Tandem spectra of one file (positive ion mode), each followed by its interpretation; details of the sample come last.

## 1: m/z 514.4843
57.0708(75) "C4H9+"
71.0864(100) "C5H11+"
85.1019(65) "C6H13+"
101.0605(49) "C5H9O2+"
111.0446(34) "C6H7O2+"
113.1335(13) "C8H17+"
129.0553(47) "C6H9O3+"
147.0656(47) "C6H11O4+"
297.2433(34)
497.4559(12)
Annotation: Ion C31H64NO4+, likely [M+NH4]+ of C31H60O4; structure open. Class: Fatty Acyls. RT 4.2 min.
Possible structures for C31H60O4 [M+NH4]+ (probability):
  1-O-dodecyl 6-O-tridecyl hexanedioate, CCCCCCCCCCCCCOC(=O)CCCCC(=O)OCCCCCCCCCCCC, p=11%
  CC(C)CCCCCCCCCCOC(=O)CCCCC(=O)OCCCCCCCCCC(C)C (in silico), p=4%
  not listed, p=85%

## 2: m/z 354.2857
57.0708(3)
59.0501(23) "C3H7O+"
87.0448(12) "C4H7O2+"
89.0604(3)
101.0968(3)
103.0760(100) "C5H11O2+"
104.0792(3)
119.0706(3)
163.1334(3)
175.1331(4) "C9H19O3+"
Annotation: Ion C17H40NO6+, likely [M+NH4]+ of C17H36O6; structure open. Class: Organooxygen compounds. RT 4.2 min.
Possible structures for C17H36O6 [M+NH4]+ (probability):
  CCCCOCCOCCOCOCCOCCOCCCC, p=42%
  not listed, p=58%

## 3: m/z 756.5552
60.0817(3)
86.0972(18) "C5H12N+"
125.0001(10) "C2H6O4P+"
184.0738(100) "C5H15NO4P+"
185.0771(3)
756.5557(8) "precursor"
Annotation: phosphatidylcholine; PC 34:3; C42H78NO8P; [M+H]+. Sum composition; the individual chains are not resolved. RT 6.6 min.

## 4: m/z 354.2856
57.0707(2)
59.0501(24) "C3H7O+"
87.0448(12) "C4H7O2+"
89.0604(3)
101.0968(3)
103.0760(100) "C5H11O2+"
104.0794(3)
119.0707(3)
163.1334(3)
175.1333(4) "C9H19O3+"
Annotation: Ion C17H40NO6+, likely [M+NH4]+ of C17H36O6; structure open. Class: Organooxygen compounds. RT 5.5 min.
Possible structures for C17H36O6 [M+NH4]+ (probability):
  CCCCOCCOCCOCOCCOCCOCCCC, p=42%
  not listed, p=58%

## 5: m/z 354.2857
57.0708(3)
59.0500(22) "C3H7O+"
87.0448(11) "C4H7O2+"
89.0603(2)
101.0968(3)
103.0760(100) "C5H11O2+"
104.0792(3)
119.0707(3)
163.1333(3)
175.1332(4) "C9H19O3+"
Annotation: Ion C17H40NO6+, likely [M+NH4]+ of C17H36O6; structure open. Class: Organooxygen compounds. RT 5.1 min.
Possible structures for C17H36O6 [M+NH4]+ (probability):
  CCCCOCCOCCOCOCCOCCOCCCC, p=42%
  not listed, p=58%

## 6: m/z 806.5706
60.0817(4)
86.0972(20) "C5H12N+"
125.0002(11) "C2H6O4P+"
184.0738(100) "C5H15NO4P+"
185.0777(3)
806.5749(5) "precursor"
Annotation: Fragments are those of a phosphatidylcholine. Mass fits PC 38:6, C46H80NO8P, as [M+H]+. Only the total of carbons and double bonds is known. RT 6.5 min.

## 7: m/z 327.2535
57.0708(100) "C4H9+"
67.0552(9) "C5H7+"
74.0608(53)
109.1014(6) "C8H13+"
127.1119(37) "C8H15O+"
132.9128(5)
226.7923(5)
263.1968(5)
327.2547(52) "precursor"
Annotation: Composition C19H35O4+; not identified further. May be an in-source fragment. RT 5.0 min.

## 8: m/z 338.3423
57.0707(1) "C4H9+"
59.0613(7)
72.0815(12) "C4H10N+"
147.0444(1)
333.2930(1)
338.3422(100) "precursor"
Annotation: Composition C22H44NO+; not identified further. RT 4.9 min.
Possible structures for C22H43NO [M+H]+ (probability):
  Pyrrolidine, 1-stearoyl-, CCCCCCCCCCCCCCCCCC(=O)N1CCCC1, p=11%
  not listed, p=89%

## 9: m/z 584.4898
57.0708(28) "C4H9+"
71.0864(56) "C5H11+"
85.1020(27) "C6H13+"
88.1129(25)
89.0604(79)
121.0652(70) "C8H9O+"
133.0862(31)
165.0915(25) "C10H13O2+"
315.1812(32) "C16H27O6+"
441.3214(100) "C25H45O6+"
Annotation: Composition C34H66NO6+; not identified further. RT 4.5 min.

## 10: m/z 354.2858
57.0708(2)
59.0501(22) "C3H7O+"
87.0448(12) "C4H7O2+"
89.0604(3)
101.0969(3)
103.0760(100) "C5H11O2+"
104.0793(3)
119.0707(3)
163.1332(3)
175.1332(4) "C9H19O3+"
Annotation: Ion C17H40NO6+, likely [M+NH4]+ of C17H36O6; structure open. Class: Organooxygen compounds. RT 4.1 min.
Possible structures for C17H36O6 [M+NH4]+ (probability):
  CCCCOCCOCCOCOCCOCCOCCCC, p=42%
  not listed, p=58%

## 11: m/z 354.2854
57.0708(2)
59.0501(23) "C3H7O+"
87.0448(13) "C4H7O2+"
89.0604(3)
101.0968(3)
103.0760(100) "C5H11O2+"
104.0792(3)
119.0707(4) "C5H11O3+"
163.1332(3)
175.1333(4)
Annotation: Ion C17H40NO6+, likely [M+NH4]+ of C17H36O6; structure open. Class: Organooxygen compounds. RT 3.9 min.
Possible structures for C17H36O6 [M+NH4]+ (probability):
  CCCCOCCOCCOCOCCOCCOCCCC, p=42%
  not listed, p=58%

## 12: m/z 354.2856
59.0501(23) "C3H7O+"
87.0448(12) "C4H7O2+"
89.0605(3)
101.0968(3)
103.0760(100) "C5H11O2+"
104.0793(3)
119.0708(3)
163.1331(3)
175.1332(5) "C9H19O3+"
Annotation: Ion C17H40NO6+, likely [M+NH4]+ of C17H36O6; structure open. Class: Organooxygen compounds. RT 6.7 min.
Possible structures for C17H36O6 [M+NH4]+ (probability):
  CCCCOCCOCCOCOCCOCCOCCCC, p=42%
  not listed, p=58%

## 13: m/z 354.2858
57.0709(3)
59.0501(22) "C3H7O+"
87.0448(11) "C4H7O2+"
89.0604(3)
101.0969(3)
103.0760(100) "C5H11O2+"
104.0795(3)
119.0707(3)
163.1331(3)
175.1333(4) "C9H19O3+"
Annotation: Ion C17H40NO6+, likely [M+NH4]+ of C17H36O6; structure open. Class: Organooxygen compounds. RT 3.6 min.
Possible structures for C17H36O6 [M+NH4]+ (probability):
  CCCCOCCOCCOCOCCOCCOCCCC, p=42%
  not listed, p=58%

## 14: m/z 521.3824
57.0709(15) "C4H9+"
71.0864(3) "C5H11+"
127.1121(11) "C8H15O+"
327.2544(4) "C19H35O4+"
349.2357(3) "C19H34NaO4+"
355.2843(10) "C19H40NaO4+"
377.2662(12)
396.8759(3)
396.9300(3)
521.3823(100) "precursor"
Annotation: Ion C29H54NaO6+, likely [M+Na]+ of C29H54O6; structure open. Class: Glycerolipids. RT 6.2 min.

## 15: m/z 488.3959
57.0708(49) "C4H9+"
59.0613(33)
102.1280(5)
109.1017(5) "C8H13+"
127.1126(38) "C8H15O+"
248.2922(4)
327.2534(100) "C19H35O4+"
328.2569(8)
461.8041(5)
Annotation: Ion formula probably C27H54NO6+. RT 4.6 min.

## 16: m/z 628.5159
71.0863(45) "C5H11+"
85.1019(28) "C6H13+"
89.0603(60)
121.0653(39) "C8H9O+"
133.0862(41)
165.0914(21) "C10H13O2+"
291.2325(23) "C19H31O2+"
485.3478(100) "C27H49O7+"
486.3534(12)
611.4859(12)
Annotation: Ion C36H70NO7+, likely [M+NH4]+ of C36H66O7; structure open. RT 4.5 min.
Possible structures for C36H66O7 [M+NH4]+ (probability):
  CCCCCCCCCOCCOCCOCCOCCOCCOCCOc1ccc(CCCCCCCCC)cc1 (in silico), p=9%
  CCCCCCCCCCCCCCCCCCc1ccc(OCCOCCOCCOCCOCCOCCO)cc1, p=7%
  not listed, p=84%

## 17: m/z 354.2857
57.0708(3)
59.0501(23) "C3H7O+"
87.0448(11) "C4H7O2+"
89.0604(3)
101.0968(3)
103.0760(100) "C5H11O2+"
104.0794(3)
119.0708(3)
163.1330(4)
175.1334(4) "C9H19O3+"
Annotation: Ion C17H40NO6+, likely [M+NH4]+ of C17H36O6; structure open. Class: Organooxygen compounds. RT 6.1 min.
Possible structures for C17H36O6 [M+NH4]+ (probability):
  CCCCOCCOCCOCOCCOCCOCCCC, p=42%
  not listed, p=58%

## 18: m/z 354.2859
57.0709(3)
59.0501(24) "C3H7O+"
87.0448(12) "C4H7O2+"
89.0605(3)
101.0968(3)
103.0760(100) "C5H11O2+"
104.0792(2)
119.0709(3)
163.1330(3)
175.1333(4)
Annotation: Ion C17H40NO6+, likely [M+NH4]+ of C17H36O6; structure open. Class: Organooxygen compounds. RT 6.0 min.
Possible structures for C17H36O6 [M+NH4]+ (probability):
  CCCCOCCOCCOCOCCOCCOCCCC, p=42%
  not listed, p=58%

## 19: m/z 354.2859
59.0500(24) "C3H7O+"
87.0448(12) "C4H7O2+"
89.0604(3)
101.0968(3)
103.0760(100) "C5H11O2+"
104.0793(3)
119.0708(3)
163.1330(3)
175.1332(4)
Annotation: Ion C17H40NO6+, likely [M+NH4]+ of C17H36O6; structure open. Class: Organooxygen compounds. RT 6.3 min.
Possible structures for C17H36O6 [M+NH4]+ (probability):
  CCCCOCCOCCOCOCCOCCOCCCC, p=42%
  not listed, p=58%

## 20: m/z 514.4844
57.0708(86) "C4H9+"
71.0863(100) "C5H11+"
85.1020(67) "C6H13+"
88.1127(55)
101.0606(41) "C5H9O2+"
111.0448(47) "C6H7O2+"
129.0551(46) "C6H9O3+"
147.0655(32) "C6H11O4+"
297.2422(37)
311.2574(13)
Annotation: Composition C31H64NO4+; not identified further. Class: Fatty Acyls. RT 4.7 min.

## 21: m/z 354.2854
57.0708(2)
59.0500(23) "C3H7O+"
87.0447(12) "C4H7O2+"
89.0604(2)
101.0967(3)
103.0759(100) "C5H11O2+"
104.0793(3)
119.0707(3)
163.1332(3)
175.1332(4) "C9H19O3+"
Annotation: Ion C17H40NO6+, likely [M+NH4]+ of C17H36O6; structure open. Class: Organooxygen compounds. RT 5.0 min.
Possible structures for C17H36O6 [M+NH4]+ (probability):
  CCCCOCCOCCOCOCCOCCOCCCC, p=42%
  not listed, p=58%

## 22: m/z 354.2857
59.0501(24) "C3H7O+"
87.0448(11) "C4H7O2+"
89.0605(3)
101.0968(3)
103.0760(100) "C5H11O2+"
104.0793(3)
119.0707(3)
163.1333(3)
175.1332(5) "C9H19O3+"
Annotation: Ion C17H40NO6+, likely [M+NH4]+ of C17H36O6; structure open. Class: Organooxygen compounds. RT 4.4 min.
Possible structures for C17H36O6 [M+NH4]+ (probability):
  CCCCOCCOCCOCOCCOCCOCCCC, p=42%
  not listed, p=58%

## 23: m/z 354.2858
57.0708(3)
59.0500(23) "C3H7O+"
87.0448(12) "C4H7O2+"
89.0603(2)
101.0968(3)
103.0760(100) "C5H11O2+"
104.0792(3)
119.0708(3)
163.1331(3)
175.1333(4) "C9H19O3+"
Annotation: Ion C17H40NO6+, likely [M+NH4]+ of C17H36O6; structure open. Class: Organooxygen compounds. RT 6.6 min.
Possible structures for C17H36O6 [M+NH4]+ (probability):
  CCCCOCCOCCOCOCCOCCOCCCC, p=42%
  not listed, p=58%

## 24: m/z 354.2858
59.0501(23) "C3H7O+"
87.0448(12) "C4H7O2+"
89.0605(2)
101.0967(3)
103.0760(100) "C5H11O2+"
104.0792(3)
119.0709(4)
163.1331(3)
175.1332(4)
Annotation: Ion C17H40NO6+, likely [M+NH4]+ of C17H36O6; structure open. Class: Organooxygen compounds. RT 5.7 min.
Possible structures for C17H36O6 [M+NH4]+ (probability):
  CCCCOCCOCCOCOCCOCCOCCCC, p=42%
  not listed, p=58%

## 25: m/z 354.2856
57.0708(2)
59.0501(23) "C3H7O+"
87.0448(12) "C4H7O2+"
89.0605(2)
101.0968(4)
103.0760(100) "C5H11O2+"
104.0795(3)
119.0707(4)
163.1330(3)
175.1330(4)
Annotation: Ion C17H40NO6+, likely [M+NH4]+ of C17H36O6; structure open. Class: Organooxygen compounds. RT 4.8 min.
Possible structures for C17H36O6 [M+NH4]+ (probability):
  CCCCOCCOCCOCOCCOCCOCCCC, p=42%
  not listed, p=58%

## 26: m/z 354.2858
57.0708(2)
59.0501(23) "C3H7O+"
87.0448(11) "C4H7O2+"
89.0604(2)
101.0967(2)
103.0760(100) "C5H11O2+"
104.0794(2)
119.0707(4)
163.1331(3)
175.1331(4) "C9H19O3+"
Annotation: Ion C17H40NO6+, likely [M+NH4]+ of C17H36O6; structure open. Class: Organooxygen compounds. RT 5.8 min.
Possible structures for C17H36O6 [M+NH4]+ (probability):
  CCCCOCCOCCOCOCCOCCOCCCC, p=42%
  not listed, p=58%

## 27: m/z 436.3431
57.0708(7) "C4H9+"
71.0864(15) "C5H11+"
113.1333(2)
149.0237(100) "C8H5O3+"
150.0271(2)
167.0342(18) "C8H7O4+"
279.1582(5)
Annotation: Ion C26H46NO4+, likely [M+NH4]+ of C26H42O4; structure open. Class: Benzene and substituted derivatives. RT 4.1 min.

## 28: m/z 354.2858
57.0708(2)
59.0501(21) "C3H7O+"
87.0448(11) "C4H7O2+"
89.0605(3)
101.0967(3)
103.0760(100) "C5H11O2+"
104.0792(3)
119.0707(3)
163.1330(3)
175.1333(4) "C9H19O3+"
Annotation: Ion C17H40NO6+, likely [M+NH4]+ of C17H36O6; structure open. Class: Organooxygen compounds. RT 5.4 min.
Possible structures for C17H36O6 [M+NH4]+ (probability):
  CCCCOCCOCCOCOCCOCCOCCCC, p=42%
  not listed, p=58%

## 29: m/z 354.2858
57.0708(2)
59.0501(24) "C3H7O+"
87.0448(11) "C4H7O2+"
89.0603(3)
101.0968(3)
103.0760(100) "C5H11O2+"
104.0794(3)
119.0707(4)
163.1332(3)
175.1333(4) "C9H19O3+"
Annotation: Ion C17H40NO6+, likely [M+NH4]+ of C17H36O6; structure open. Class: Organooxygen compounds. RT 6.4 min.
Possible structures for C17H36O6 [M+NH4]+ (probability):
  CCCCOCCOCCOCOCCOCCOCCCC, p=42%
  not listed, p=58%

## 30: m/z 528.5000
57.0708(76) "C4H9+"
59.0612(63)
71.0864(100) "C5H11+"
83.0501(11) "C5H7O+"
85.1019(70) "C6H13+"
101.0604(37) "C5H9O2+"
111.0444(29) "C6H7O2+"
129.0552(43) "C6H9O3+"
147.0655(30) "C6H11O4+"
311.2587(34)
Annotation: Ion C32H66NO4+, likely [M+NH4]+ of C32H62O4; structure open. Class: Fatty Acyls. RT 4.1 min.
Possible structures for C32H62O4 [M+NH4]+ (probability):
  bis(11-methyldodecyl) hexanedioate, CC(C)CCCCCCCCCCOC(=O)CCCCC(=O)OCCCCCCCCCCC(C)C, p=16%
  ditridecyl hexanedioate, CCCCCCCCCCCCCOC(=O)CCCCC(=O)OCCCCCCCCCCCCC, p=12%
  not listed, p=72%

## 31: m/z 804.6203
71.0864(41) "C5H11+"
85.1020(21) "C6H13+"
89.0604(100)
121.0653(14) "C8H9O+"
133.0864(46)
413.2669(40)
414.2697(25)
417.3726(17)
787.5930(18)
804.6108(37)
Annotation: Ion C44H86NO11+, likely [M+NH4]+ of C44H82O11; structure open. Class: Phenol ethers. RT 4.0 min.
Possible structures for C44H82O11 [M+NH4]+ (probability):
  CCCCCCCCCCCCCCCCCCc1ccc(OCCOCCOCCOCCOCCOCCOCCOCCOCCOCCO)cc1, p=44%
  not listed, p=56%

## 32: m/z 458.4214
57.0709(18) "C4H9+"
71.0864(20) "C5H11+"
92.0843(6)
98.0972(35) "C6H12N+"
111.0450(6) "C6H7O2+"
116.1078(11) "C6H14NO+"
156.1389(29) "C9H18NO+"
174.1494(91) "C9H20NO2+"
325.3108(26) "C21H41O2+"
458.4214(100) "precursor"
Annotation: Composition C27H56NO4+; not identified further. Class: Fatty Acyls. RT 4.2 min.
Possible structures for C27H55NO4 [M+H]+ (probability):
  CCCCCCCCCCCCCCCCCC(=O)OC(C)CN(CC(C)O)CC(C)O (in silico), p=12%
  not listed, p=88%

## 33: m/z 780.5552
60.0817(3)
86.0972(19) "C5H12N+"
98.9849(2)
125.0003(11) "C2H6O4P+"
184.0738(100) "C5H15NO4P+"
780.5569(7) "precursor"
Annotation: phosphatidylcholine; PC 36:5; C44H78NO8P; [M+H]+. RT 6.6 min.

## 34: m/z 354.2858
57.0708(2)
59.0500(24) "C3H7O+"
87.0448(11) "C4H7O2+"
89.0604(3)
101.0968(3)
103.0760(100) "C5H11O2+"
104.0793(3)
119.0708(3)
163.1329(3)
175.1333(4) "C9H19O3+"
Annotation: Ion C17H40NO6+, likely [M+NH4]+ of C17H36O6; structure open. Class: Organooxygen compounds. RT 4.7 min.
Possible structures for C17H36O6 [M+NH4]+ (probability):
  CCCCOCCOCCOCOCCOCCOCCCC, p=42%
  not listed, p=58%

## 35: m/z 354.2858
59.0501(22) "C3H7O+"
87.0448(11) "C4H7O2+"
89.0605(3)
101.0968(3)
103.0760(100) "C5H11O2+"
104.0793(3)
119.0708(3)
163.1332(3)
175.1335(4) "C9H19O3+"
Annotation: Ion C17H40NO6+, likely [M+NH4]+ of C17H36O6; structure open. Class: Organooxygen compounds. RT 4.5 min.
Possible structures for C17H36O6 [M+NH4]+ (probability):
  CCCCOCCOCCOCOCCOCCOCCCC, p=42%
  not listed, p=58%

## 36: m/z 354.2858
57.0708(3)
59.0501(22) "C3H7O+"
87.0448(11) "C4H7O2+"
89.0605(2)
101.0967(3)
103.0760(100) "C5H11O2+"
104.0794(3)
119.0708(4)
163.1334(3)
175.1330(4) "C9H19O3+"
Annotation: Ion C17H40NO6+, likely [M+NH4]+ of C17H36O6; structure open. Class: Organooxygen compounds. RT 5.2 min.
Possible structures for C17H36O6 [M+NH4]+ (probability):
  CCCCOCCOCCOCOCCOCCOCCCC, p=42%
  not listed, p=58%

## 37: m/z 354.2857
57.0708(2)
59.0501(21) "C3H7O+"
87.0448(12) "C4H7O2+"
89.0604(3)
101.0968(3)
103.0760(100) "C5H11O2+"
104.0793(4)
119.0708(3)
163.1332(3)
175.1330(4) "C9H19O3+"
Annotation: Ion C17H40NO6+, likely [M+NH4]+ of C17H36O6; structure open. Class: Organooxygen compounds. RT 3.8 min.
Possible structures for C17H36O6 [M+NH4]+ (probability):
  CCCCOCCOCCOCOCCOCCOCCCC, p=42%
  not listed, p=58%

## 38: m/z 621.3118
57.0708(39) "C4H9+"
147.1172(20) "C11H15+"
223.0523(100) "C11H12O3P+"
271.2065(20) "C19H27O+"
279.1151(33) "C15H20O3P+"
335.1770(22) "C12H33O6P2+"
453.1243(23) "C21H27O7P2+"
509.1867(56) "C25H35O7P2+"
565.2480(33)
621.3123(53) "precursor"
Annotation: Ion C33H51O7P2+, likely [M+H]+ of C33H50O7P2; structure open. Class: Benzene and substituted derivatives. RT 4.0 min.
Possible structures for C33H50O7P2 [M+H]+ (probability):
  CC(C)(C)c1ccc(OP2OCC3(CO2)COP(=O)(Oc2ccc(C(C)(C)C)cc2C(C)(C)C)OC3)c(C(C)(C)C)c1, p=30%
  CC(C)(C)c1ccc(OP2(=O)OCC3(CO2)COP(=O)(c2ccc(C(C)(C)C)cc2C(C)(C)C)OC3)c(C(C)(C)C)c1 (in silico), p=3%
  not listed, p=67%

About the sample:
Sample origin: Homo sapiens
Method: positive mode (ESI+)
Material: plasma
Extract: chloroform/methanol (2:1)
Data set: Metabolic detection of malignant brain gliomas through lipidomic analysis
